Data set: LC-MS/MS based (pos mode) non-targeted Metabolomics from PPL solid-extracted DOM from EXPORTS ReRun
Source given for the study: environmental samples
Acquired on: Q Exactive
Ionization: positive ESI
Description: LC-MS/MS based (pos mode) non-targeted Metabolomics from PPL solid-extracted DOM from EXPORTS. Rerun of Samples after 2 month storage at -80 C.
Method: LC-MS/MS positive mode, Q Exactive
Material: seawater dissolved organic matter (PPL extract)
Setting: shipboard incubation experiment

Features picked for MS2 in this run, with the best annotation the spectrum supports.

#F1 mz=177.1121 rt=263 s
- Abundant (>50%): 103.0393 [C4H7O3+ (loss of C4H10O)]
- Less abundant (15-50%): 75.0447 [C3H7O2+],131.0856,135.9265,153.9369
- Low abundance (<15%): 55.9352,57.0706 [C4H9+],59.0499 [C3H7O+],91.0549 [C7H7+ (loss of CH10O4)],93.0703 [C7H9+ (loss of CH8O4)],94.9004,105.0702 [C8H9+ (loss of H8O4)],107.0859,121.0648,121.1011,128.9510,135.0807,146.9612,149.0597,149.0963,159.0804,159.1169
Assignment: Likely formula C8H16O4 ([M+H]+, ion C8H17O4+).

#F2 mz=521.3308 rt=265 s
- Abundant (>50%): 521.3304 [precursor]
- Low abundance (<15%): 74.0971 [C4H12N+],83.0499 [C5H7O+],88.9377,90.1266,105.0705 [C8H9+],107.0857 [C8H11+],114.0917 [C6H12NO+],119.0861 [C9H11+],133.1014 [C10H13+],145.1312,157.1023 [C12H13+],173.0958 [C12H13O+],222.0311,496.3665
Assignment: Likely formula C25H46N4O6 ([M+Na]+, ion C25H46N4NaO6+). Another ion of the same compound would help confirm this.

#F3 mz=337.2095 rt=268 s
- Abundant (>50%): 337.2093 [precursor]
- Less abundant (15-50%): 114.0915 [C6H12NO+],203.1075 [C13H15O2+],245.1170,273.1118
- Low abundance (<15%): 83.0495 [C5H7O+],119.0861 [C9H11+],145.1012 [C11H13+],157.1010 [C12H13+],159.1169 [C12H15+],171.1163 [C13H15+],173.0962 [C12H13O+],185.0960 [C13H13O+],187.1118 [C13H15O+],199.1118 [C14H15O+],217.1223 [C14H17O2+],227.1067,229.1221,231.1005,273.1480,291.1229,319.1158
Assignment: Likely formula C16H30N2O4 ([M+Na]+, ion C16H30N2NaO4+). Another ion of the same compound would help confirm this.

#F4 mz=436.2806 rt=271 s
- Abundant (>50%): 74.0970 [C4H12N+],114.0916 [C6H12NO+],192.1019 [C11H14NO2+]
- Less abundant (15-50%): 69.0705 [C5H9+],96.0450 [C5H6NO+],191.1179 [C11H15N2O+],228.1594 [C12H22NO3+]
- Low abundance (<15%): 57.0705 [C4H9+],79.0548,96.0811 [C6H10N+],97.0647,109.0648,117.9851,164.1069 [C10H14NO+],171.1180 [C13H15+],209.1647 [C12H21N2O+],211.1138,245.1870 [C12H25N2O3+],303.3304,304.2009,401.1602,436.2794 [precursor]
Assignment: The ion is C23H38N3O5+.

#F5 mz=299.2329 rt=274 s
- Abundant (>50%): 114.0916 [C6H12NO+]
- Less abundant (15-50%): 84.0813 [C5H10N+],85.0653 [C5H9O+],170.1539 [C10H20NO+]
- Low abundance (<15%): 57.0706 [C4H9+],67.0548 [C5H7+],69.0705,74.0970 [C4H12N+],95.0495,96.0813 [C6H10N+],102.0916 [C5H12NO+],115.0756 [C6H11O2+],169.1695,187.1804 [C10H23N2O+],198.1489 [C11H20NO2+],208.1332,215.1752 [C11H23N2O2+ (loss of C5H8O)],218.8021,281.2219
Assignment: Likely formula C16H30N2O3 ([M+H]+, ion C16H31N2O3+).

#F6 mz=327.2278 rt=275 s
- Abundant (>50%): 114.0916 [C6H12NO+]
- Less abundant (15-50%): 196.1332 [C11H18NO2+],210.1488 [C12H20NO2+]
- Low abundance (<15%): 69.0705 [C5H9+],79.0547,96.0812 [C6H10N+],97.0653,100.0762 [C5H10NO+],112.0759 [C6H10NO+],126.0912,132.1019 [C6H14NO2+],178.1227 [C11H16NO+],182.1538 [C11H20NO+],192.1381 [C12H18NO+],195.1491 [C11H19N2O+],209.1648,225.1599,226.1434,227.1760,228.1597 [C12H22NO3+ (loss of C5H9NO)],243.1700,327.2326
Assignment: The ion is C17H31N2O4+.

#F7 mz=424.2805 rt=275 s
- Abundant (>50%): 114.0916 [C6H12NO+],152.1069 [C9H14NO+],180.1019 [C10H14NO2+],228.1594 [C12H22NO3+]
- Less abundant (15-50%): 74.0970 [C4H12N+],84.0449 [C4H6NO+],96.0447 [C5H6NO+],162.0914 [C10H12NO+]
- Low abundance (<15%): 57.0706,69.0705 [C5H9+],70.0658 [C4H8N+],79.0547 [C6H7+],96.0812 [C6H10N+],132.1018 [C6H14NO2+],134.0965,179.1179 [C10H15N2O+],227.1753 [C12H23N2O2+],245.1859 [C12H25N2O3+],292.2021 [C16H26N3O2+],293.1862,406.2700 [C22H36N3O4+ (loss of H2O)],424.2815 [precursor]
Assignment: The ion is C22H38N3O5+.

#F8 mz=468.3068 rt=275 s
- Abundant (>50%): 114.0916 [C6H12NO+]
- Less abundant (15-50%): 224.1280 [C12H18NO3+],228.1593 [C12H22NO3+],468.3064 [precursor]
- Low abundance (<15%): 69.0705,74.0970 [C4H12N+],83.0496 [C5H7O+],96.0812 [C6H10N+],111.0444 [C6H7O2+],113.1077,132.1020 [C6H14NO2+],178.1222,206.1176 [C12H16NO2+],209.1652,223.1443,227.1752 [C12H23N2O2+],245.1857 [C12H25N2O3+],336.2277,337.2121 [C18H29N2O4+],340.2595,341.2434 [C18H33N2O4+],450.2962 [C24H40N3O5+ (loss of H2O)]
Assignment: The ion is C24H42N3O6+.

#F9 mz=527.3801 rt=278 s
- Abundant (>50%): 114.0916 [C6H12NO+]
- Less abundant (15-50%): 228.1594 [C12H22NO3+],341.2435 [C18H33N2O4+]
- Low abundance (<15%): 69.0705,96.0813 [C6H10N+],113.1077,132.1020,209.1648 [C12H21N2O+],226.1919,227.1750 [C12H23N2O2+],245.1861 [C12H25N2O3+],282.2175,322.2477,340.2596 [C18H34N3O3+],358.2696,396.2864,453.3442,454.3279 [C24H44N3O5+ (loss of C3H7NO)],509.3725,527.3807 [precursor]
Assignment: Likely formula C27H50N4O6 ([M+H]+, ion C27H51N4O6+).
Chance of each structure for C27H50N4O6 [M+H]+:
- CCC(=O)NCCCCCC(=O)NCCCCCC(=O)NCCCCCC(=O)NCCCCCC(=O)O (in silico): 22%
- not listed: 78%

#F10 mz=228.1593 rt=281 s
- Abundant (>50%): 192.1381 [C12H18NO+ (loss of 2 H2O)],210.1487 [C12H20NO2+ (loss of H2O)]
- Less abundant (15-50%): 96.0812 [C6H10N+],114.0916 [C6H12NO+],126.0914
- Low abundance (<15%): 69.0705 [C5H9+],79.0548 [C6H7+],81.0704 [C6H9+],84.0813 [C5H10N+],97.0651 [C6H9O+],98.0968,142.0862,147.1168 [C11H15+ (loss of CH7NO3)],164.1433 [C11H18N+ (loss of CH2O2 + H2O)],175.1117,182.1539 [C11H20NO+ (loss of CH2O2)],228.1591 [precursor]
Assignment: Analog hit: swainsonine | OC1CN2CCCC(O)C2C1O | [M+H]+ | delta +54.0470 | +C4H6. That gives C12H21NO3 ([M+H]+). The formula is firmer than the structure. Possibly an in-source product of F9.

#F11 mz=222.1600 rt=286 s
- Abundant (>50%): 58.0658 [C3H8N+],86.0606 [C4H8NO+]
- Less abundant (15-50%): 195.1491 [C11H19N2O+ (loss of HCN)]
- Low abundance (<15%): 67.0550,69.0340 [C4H5O+],83.0857,107.0852,110.0967 [C7H12N+],111.8522,138.0908 [C8H12NO+ (loss of C4H8N2)],176.1069 [C11H14NO+ (loss of CH6N2)],177.1269,204.1018,217.9076,222.1575
Assignment: The ion is C12H20N3O+.

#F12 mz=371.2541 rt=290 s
- Abundant (>50%): 114.0916 [C6H12NO+]
- Less abundant (15-50%): 146.1177 [C7H16NO2+],208.1333 [C12H18NO2+]
- Low abundance (<15%): 67.0549 [C5H7+],69.0705 [C5H9+],74.0970 [C4H12N+],95.0496 [C6H7O+],96.0812 [C6H10N+],97.0651,113.1076,129.0913 [C7H13O2+],219.2366,241.1913 [C13H25N2O2+],242.1748 [C13H24NO3+],259.2012,353.2436 [C19H33N2O4+ (loss of H2O)]
Assignment: Likely formula C19H34N2O5 ([M+H]+, ion C19H35N2O5+). Likely class: Fatty Acyls.

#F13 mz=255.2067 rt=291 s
- Abundant (>50%): 114.0916 [C6H12NO+]
- Less abundant (15-50%): 154.1226 [C9H16NO+],171.1492 [C9H19N2O+ (loss of C5H8O)]
- Low abundance (<15%): 57.0705 [C4H9+],58.0658 [C3H8N+],69.0705,72.0814 [C4H10N+],84.0449,85.0655,153.1385,181.1019,209.1345,255.2054 [precursor]
Assignment: The ion is C14H27N2O2+. Likely class: Fatty Acyls.

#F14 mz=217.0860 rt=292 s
- Abundant (>50%): 171.0804 [C12H11O+ (loss of CH2O2)],189.0909 [C12H13O2+ (loss of CO)]
- Less abundant (15-50%): 161.0959 [C11H13O+ (loss of C2O2)],199.0753 [C13H11O2+ (loss of H2O)],217.0845 [precursor]
- Low abundance (<15%): 114.0921,115.0950,133.0654 [C9H9O+ (loss of C4H4O2)],133.1009 [C10H13+ (loss of C3O3)],143.0856 [C11H11+ (loss of C2H2O3)],145.0644 [C10H9O+ (loss of C3H4O2)],145.1013 [C11H13+ (loss of C2O3)],147.0802 [C10H11O+ (loss of C3H2O2)],157.1013,158.0726,159.0803 [C11H11O+ (loss of C2H2O2)],160.0517,161.0600 [C10H9O2+ (loss of C3H4O)],171.1162,173.0956 [C12H13O+ (loss of CO2)],175.1114,189.1267
Assignment: The ion is C13H13O3+.

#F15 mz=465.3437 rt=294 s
- Abundant (>50%): 112.1123 [C7H14N+],465.3434 [precursor]
- Less abundant (15-50%): 100.1125 [C6H14N+],182.1540 [C11H20NO+],210.1488 [C12H20NO2+]
- Low abundance (<15%): 55.0549,58.0658 [C3H8N+],83.0861 [C6H11+],98.0968 [C6H12N+],111.0443 [C6H7O2+],128.0707 [C6H10NO2+],140.0704,209.1647 [C12H21N2O+],221.1650 [C13H21N2O+],227.1759,228.1601,238.1914 [C13H24N3O+],239.1748,336.2261,337.2130,338.2799,447.3328 [C25H43N4O3+ (loss of H2O)]
Assignment: The ion is C25H45N4O4+.

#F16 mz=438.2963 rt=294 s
- Abundant (>50%): 114.0916 [C6H12NO+],152.1069 [C9H14NO+],194.1175 [C11H16NO2+]
- Less abundant (15-50%): 176.1069 [C11H14NO+],228.1593 [C12H22NO3+],245.1858 [C12H25N2O3+]
- Low abundance (<15%): 69.0705 [C5H9+],74.0971,79.0548,96.0812 [C6H10N+],97.0652,98.0604 [C5H8NO+],110.0603 [C6H8NO+],132.1019 [C6H14NO2+],151.1230,166.1227 [C10H16NO+],193.1335 [C11H17N2O+],227.1752 [C12H23N2O2+],306.2173 [C17H28N3O2+],307.2013,420.2856 [C23H38N3O4+ (loss of H2O)],438.2960 [precursor]
Assignment: The ion is C23H40N3O5+.

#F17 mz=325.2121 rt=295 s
- Abundant (>50%): 152.1070 [C9H14NO+],194.1175 [C11H16NO2+]
- Less abundant (15-50%): 114.0916 [C6H12NO+],176.1070 [C11H14NO+]
- Low abundance (<15%): 69.0705,79.0548,84.0813,96.0812,97.0653,98.0604 [C5H8NO+],110.0603 [C6H8NO+],115.0755,131.0856,132.1020 [C6H14NO2+],151.1230,166.1227 [C10H16NO+],193.1336 [C11H17N2O+],307.2014,325.2123 [precursor]
Assignment: The ion is C17H29N2O4+.

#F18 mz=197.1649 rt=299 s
- Abundant (>50%): 113.1076 [C6H13N2+ (loss of C5H8O)]
- Less abundant (15-50%): 57.0706 [C4H9+],85.0654 [C5H9O+],96.0812 [C6H10N+],197.1648 [precursor]
- Low abundance (<15%): 67.0549,81.0705,84.0812,95.0858,107.0857,109.0651,109.1013,123.0804,133.1012,137.0962 [C9H13O+ (loss of C2H8N2)],151.1114,169.1014,179.0876,179.1069,182.1087
Assignment: Likely formula C11H20N2O ([M+H]+, ion C11H21N2O+).

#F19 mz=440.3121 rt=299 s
- Abundant (>50%): 114.0916 [C6H12NO+]
- Less abundant (15-50%): 226.1437 [C12H20NO3+],243.1702 [C12H23N2O3+]
- Low abundance (<15%): 69.0705,74.0970 [C4H12N+],96.0812,112.0760 [C6H10NO+],113.1076,115.0756,130.0863 [C6H12NO2+],197.1649,209.1648,225.1595,227.1752,228.1593 [C12H22NO3+],338.2438 [C18H32N3O3+],339.2277 [C18H31N2O4+],356.2541,440.3117 [precursor]
Assignment: The ion is C23H42N3O5+.

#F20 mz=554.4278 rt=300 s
- Abundant (>50%): 114.0916 [C6H12NO+]
- Less abundant (15-50%): 227.1753 [C12H23N2O2+],228.1594 [C12H22NO3+]
- Low abundance (<15%): 69.0706,96.0812 [C6H10N+],113.1075,131.1180 [C6H15N2O+],197.1650,209.1648 [C12H21N2O+],226.1913 [C12H24N3O+],244.2018 [C12H26N3O2+],322.2486,339.2755 [C18H35N4O2+],340.2594 [C18H34N3O3+],341.2435 [C18H33N2O4+],357.2858 [C18H37N4O3+],452.3607,453.3434 [C24H45N4O4+],454.3276 [C24H44N3O5+],470.3702,554.4276 [precursor]
Assignment: Likely formula C29H55N5O5 ([M+H]+, ion C29H56N5O5+).
